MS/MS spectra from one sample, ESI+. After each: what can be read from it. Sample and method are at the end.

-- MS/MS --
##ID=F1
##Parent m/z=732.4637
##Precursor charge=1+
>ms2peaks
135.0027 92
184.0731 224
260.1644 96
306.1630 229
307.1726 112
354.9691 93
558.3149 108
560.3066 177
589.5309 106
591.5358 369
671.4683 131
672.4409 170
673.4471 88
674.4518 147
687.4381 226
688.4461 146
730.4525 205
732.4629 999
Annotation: Precursor ion composition C41H67NO8P+; no structure assigned. Eluted at 580 s.
Peak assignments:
  184.0731 C5H15NO4P+
  260.1644 C16H22NO2+
  558.3149 C28H49NO8P+
  674.4518 C39H65NO6P+ (loss of C2H2O2)
  687.4381 C40H64O7P+ (loss of CH3NO)
  732.4629 C41H67NO8P+ (precursor)

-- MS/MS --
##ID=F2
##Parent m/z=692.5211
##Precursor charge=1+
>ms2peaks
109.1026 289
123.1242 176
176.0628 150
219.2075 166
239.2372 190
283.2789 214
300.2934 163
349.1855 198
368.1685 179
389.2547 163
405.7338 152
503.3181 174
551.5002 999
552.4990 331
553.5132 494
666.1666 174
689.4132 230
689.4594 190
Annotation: PE 32:0, C37H74NO8P, [M+H]+; phosphatidylethanolamine by its class-specific fragments. Only the total of carbons and double bonds is known. Eluted at 560 s.
Peak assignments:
  239.2372 C16H31O+
  551.5002 C35H67O4+
  552.4990 C34H66NO4+

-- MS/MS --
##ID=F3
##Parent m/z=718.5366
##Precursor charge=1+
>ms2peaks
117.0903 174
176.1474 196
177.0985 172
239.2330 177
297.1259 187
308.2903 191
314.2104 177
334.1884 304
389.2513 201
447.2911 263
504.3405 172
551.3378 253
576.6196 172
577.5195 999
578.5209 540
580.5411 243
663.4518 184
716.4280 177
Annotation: [M+H]+ of PE 34:1, C39H76NO8P (rule-based lipid annotation). Sum composition; the individual chains are not resolved. Eluted at 568 s.
Peak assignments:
  117.0903 C6H13O2+
  504.3405 C26H51NO6P+
  577.5195 C37H69O4+
  578.5209 C33H73NO4P+

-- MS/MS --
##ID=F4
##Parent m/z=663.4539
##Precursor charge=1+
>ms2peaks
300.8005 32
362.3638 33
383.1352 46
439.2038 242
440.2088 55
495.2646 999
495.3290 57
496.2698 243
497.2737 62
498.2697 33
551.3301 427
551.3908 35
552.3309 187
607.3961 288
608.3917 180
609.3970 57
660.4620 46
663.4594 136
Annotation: [M+H]+ of C42H63O4P. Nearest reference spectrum Tris(2,4-di-tert-butylphenyl)phosphate, CC(C)(C)c1ccc(OP(=O)(Oc2ccc(C(C)(C)C)cc2C(C)(C)C)Oc2ccc(C(C)(C)C)cc2C(C)(C)C)c(C(C)(C)C)c1; the fit is partial, so an isomer is as likely. Eluted at 576 s.
Peak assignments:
  439.2038 C26H32O4P+
  495.2646 C30H40O4P+
  551.3301 C34H48O4P+
  663.4594 C42H64O4P+ (precursor)

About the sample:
Source: Pseudomonas aeruginosa
MS platform: maXis
Preparation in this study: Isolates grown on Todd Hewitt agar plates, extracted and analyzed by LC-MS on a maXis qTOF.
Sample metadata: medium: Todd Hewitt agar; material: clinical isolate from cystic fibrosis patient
Data set: CF Strains Todd Hewitt Agar
Keywords: Cystic fibrosis, bacterial isolates
MassIVE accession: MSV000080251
